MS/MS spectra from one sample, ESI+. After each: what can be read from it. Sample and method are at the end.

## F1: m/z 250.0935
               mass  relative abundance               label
           250.0939                0.14 C10H12N5O3+ precursor
           232.0817                0.02
           226.9548                0.03
           136.0618                1.00           C5H6N5+
Assignment: Ion formula C10H12N5O3+; adduct and structure open. RT = 0.5 min.
Structure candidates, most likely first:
- Adenosine, Nc1ncnc2c1ncn2C1OC(CO)C(O)C1O as [M+H-H2O]+ 30%
- Nc1ncnc2c1ncn2C1OC(CO)=CC1O as [M+H]+ 7%
- 5-(6-aminopurin-9-yl)-3-hydroxyoxolane-2-carbaldehyde, Nc1ncnc2c1ncn2C1CC(O)C(C=O)O1 as [M+H]+ 5%
- something else 58%

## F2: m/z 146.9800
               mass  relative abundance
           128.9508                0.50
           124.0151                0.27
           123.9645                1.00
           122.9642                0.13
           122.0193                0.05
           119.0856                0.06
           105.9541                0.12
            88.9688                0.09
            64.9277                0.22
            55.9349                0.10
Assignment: No annotation. RT = 5.4 min

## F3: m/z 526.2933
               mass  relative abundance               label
           385.2742                1.00         C25H37O3+
           131.0856                0.15           C10H11+
           119.0856                0.18            C9H11+
           105.0699                0.17             C8H9+
            95.0855                0.16            C7H11+
            93.0700                0.31             C7H9+
            91.0544                0.23             C7H7+
            81.0700                0.20             C6H9+
            79.0545                0.27             C6H7+
            67.0546                0.28             C5H7+
Assignment: Ion formula C27H45NO7P+; adduct and structure open. Class: Glycerophospholipids. RT = 5.9 min

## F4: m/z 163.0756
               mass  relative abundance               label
           163.0754                0.23 C10H11O2+ precursor
           140.9725                0.03
           131.9741                0.12
           121.9567                0.06
           113.9638                0.35
           112.9671                0.04
           106.0368                0.03
           105.0336                1.00 C7H5O+ (C3H6O lost)
            90.9478                0.03
            72.9374                0.10
Assignment: Ion formula C10H11O2+; adduct and structure open. RT = 6.6 min.
Structure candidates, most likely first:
- Benzoylacetone, CC(=O)CC(=O)c1ccccc1 as [M+H]+ 30%
- Allyl benzoate, C=CCOC(=O)c1ccccc1 as [M+H]+ 6%
- 2-hydroxypropyl benzoate, CC(O)COC(=O)c1ccccc1 as [M+H-H2O]+ 5%
- 3-hydroxypropyl benzoate, O=C(OCCCO)c1ccccc1 as [M+H-H2O]+ 3%
- something else 56%

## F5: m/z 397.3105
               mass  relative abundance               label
           397.3106                1.00 C27H41O2+ precursor
           379.2998                0.52 C27H39O+ (H2O lost)
           369.3154                0.64 C26H41O+ (CO lost)
           351.3062                0.45
           197.1334                0.24           C15H17+
           157.1023                0.27
           145.1015                0.26           C11H13+
            95.0857                0.20            C7H11+
            71.0860                0.12            C5H11+
            69.0704                0.22             C5H9+
Assignment: Ion formula C27H41O2+; adduct and structure open. Class: Steroids and steroid derivatives. RT = 6.7 min

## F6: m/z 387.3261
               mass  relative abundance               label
           387.3258                1.00 C26H43O2+ precursor
           369.3138                0.08
           147.0799                0.07          C10H11O+
           123.1166                0.07            C9H15+
           109.1014                0.37            C8H13+
            95.0857                0.26            C7H11+
            83.0857                0.05            C6H11+
            81.0701                0.16             C6H9+
            69.0702                0.15             C5H9+
            67.0548                0.05             C5H7+
Assignment: Ion formula C26H43O2+; adduct and structure open. RT = 6.7 min

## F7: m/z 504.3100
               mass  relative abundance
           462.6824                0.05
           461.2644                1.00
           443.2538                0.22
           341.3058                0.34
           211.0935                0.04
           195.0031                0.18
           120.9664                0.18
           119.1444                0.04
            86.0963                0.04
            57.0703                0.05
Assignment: No annotation. RT = 6.8 min

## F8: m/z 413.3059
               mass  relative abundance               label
           413.3045                1.00 C27H41O3+ precursor
           396.3016                0.07
           395.2954                0.47 C27H39O2+ (H2O lost)
           385.3123                0.09
           377.2850                0.08 C27H37O+ (2 H2O lost)
           367.2997                0.26 C26H39O+ (CH2O2 lost)
           365.2868                0.07
           227.1436                0.06          C16H19O+
           199.1498                0.06
           171.1174                0.07           C13H15+
Assignment: Ion formula probably C27H41O3+. RT = 6.9 min

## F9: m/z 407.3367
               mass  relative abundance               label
           333.1509                0.09
           249.0832                0.06
           239.1485                0.23         C10H23O6+
           230.8398                0.04
           215.8016                0.05
           195.1239                0.06
           177.1120                0.05
           133.0860                0.68
            89.0599                1.00
            57.0704                0.05             C4H9+
Assignment: C22H46O6, [M+H]+: Laureth-5 or an isomer (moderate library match). C(CCCCCC)CCCCCOCCOCCOCCOCCOCCO Chain, branch and double-bond positions are not determined. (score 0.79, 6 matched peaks). RT = 7.0 min

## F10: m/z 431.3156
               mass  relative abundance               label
           431.3159                0.42 C27H43O4+ precursor
           413.3051                0.16 C27H41O3+ (H2O lost)
           385.3111                0.17 C26H41O2+ (CH2O2 lost)
           303.2315                1.00         C20H31O2+
           169.0256                0.25
            97.1012                0.16            C7H13+
            83.0856                0.20            C6H11+
            81.0701                0.20             C6H9+
            71.0858                0.16            C5H11+
            69.0702                0.23             C5H9+
Assignment: Ion formula C27H43O4+; adduct and structure open. RT = 7.2 min

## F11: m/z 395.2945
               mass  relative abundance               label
           395.2946                1.00 C27H39O2+ precursor
           377.2849                0.33 C27H37O+ (H2O lost)
           351.2683                1.00 C25H35O+ (C2H4O lost)
           265.1582                0.36          C19H21O+
           239.1442                0.19
           199.1118                0.14          C14H15O+
           187.1116                0.14          C13H15O+
           175.1119                0.23          C12H15O+
           173.0964                0.32          C12H13O+
            95.0855                0.16            C7H11+
Assignment: Ion formula C27H39O2+; adduct and structure open. RT = 7.2 min.
Structure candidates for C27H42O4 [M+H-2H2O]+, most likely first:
- CC(C)CCCC(C)C1CCC2(O)C3=CC(=O)C4(O)CC(O)CCC4(C)C3=CCC12C (in silico) 7%
- CC(C)CCCC(C)C1C=CC2C3=CC(=O)C4(O)CC(O)CCC4(C)C3(O)CCC21C (in silico) 3%
- something else 90%

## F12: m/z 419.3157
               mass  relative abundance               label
           419.3170                1.00 C26H43O4+ precursor
           401.3066                0.42 C26H41O3+ (H2O lost)
           383.2957                0.10 C26H39O2+ (2 H2O lost)
           184.0733                0.11         C9H12O4+•
           163.8140                0.08
           136.1520                0.06
           112.1205                0.06
           107.0853                0.07            C8H11+
            95.0856                0.12            C7H11+
            83.0857                0.07            C6H11+
Assignment: Ion formula probably C26H43O4+. RT = 7.2 min

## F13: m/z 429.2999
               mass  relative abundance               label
           429.2989                0.13 C27H41O4+ precursor
           411.2882                0.04 C27H39O3+ (H2O lost)
           163.0756                0.08         C10H11O2+
           161.0964                0.08          C11H13O+
            95.0856                0.08            C7H11+
            86.0318                0.07
            85.0286                1.00           C4H5O2+
            81.0701                0.47             C6H9+
            60.0812                0.10
            55.0547                0.07             C4H7+
Assignment: Ion formula C27H41O4+; adduct and structure open. RT = 7.4 min

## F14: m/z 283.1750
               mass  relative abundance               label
           241.8847                0.16
           236.8802                0.27
           231.8995                0.42
           133.0855                0.39          C6H13O3+
           109.1015                0.10            C8H13+
            95.0856                0.31            C7H11+
            89.0597                1.00           C4H9O2+
            81.0704                0.24             C6H9+
            69.0704                0.17             C5H9+
            67.0548                0.17             C5H7+
Assignment: Ion formula C12H27O7+; adduct and structure open. Class: Organooxygen compounds. May be an in-source fragment. RT = 7.4 min

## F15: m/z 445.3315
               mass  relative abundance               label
           385.3099                0.14 C26H41O2+ (C2H4O2 lost)
           304.2356                0.12
           303.2312                1.00         C20H31O2+
           127.9904                0.06
            95.0855                0.07            C7H11+
            71.0858                0.06            C5H11+
            69.0704                0.10             C5H9+
            61.0589                0.05
Assignment: Ion formula probably C28H45O4+. RT = 8.0 min

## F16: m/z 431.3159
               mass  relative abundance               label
           413.3039                0.13 C27H41O3+ (H2O lost)
           145.1011                0.13           C11H13+
           121.0648                0.19            C8H9O+
           109.1012                0.15            C8H13+
           107.0855                0.16            C8H11+
            95.0856                0.47            C7H11+
            93.0699                0.16             C7H9+
            81.0701                1.00             C6H9+
            69.0703                0.15             C5H9+
            57.0704                0.14             C4H9+
Assignment: Ion formula C27H43O4+; adduct and structure open. RT = 8.2 min

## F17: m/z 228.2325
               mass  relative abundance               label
           228.2319                1.00 C14H30NO+ precursor
           189.0684                0.07
           109.1012                0.13            C8H13+
            95.8565                0.08
            88.0023                0.07
            67.0545                0.12             C5H7+
Assignment: Ion formula C14H30NO+; adduct and structure open. RT = 9.0 min

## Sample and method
Source: Mus musculus
Mass spectrometer: Q Exactive
Study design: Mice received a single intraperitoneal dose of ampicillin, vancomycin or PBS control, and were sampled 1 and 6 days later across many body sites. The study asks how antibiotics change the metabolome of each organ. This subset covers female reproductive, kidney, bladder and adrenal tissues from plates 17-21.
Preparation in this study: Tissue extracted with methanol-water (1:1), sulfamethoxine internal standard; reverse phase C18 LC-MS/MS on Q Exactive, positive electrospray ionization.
Extract: methanol-water (1:1)
Material: bladder
Sex: female
Method: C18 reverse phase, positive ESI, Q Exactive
Data set: ABX 3D Mouse Plates 17-21
Tags: Antibiotics, mouse models
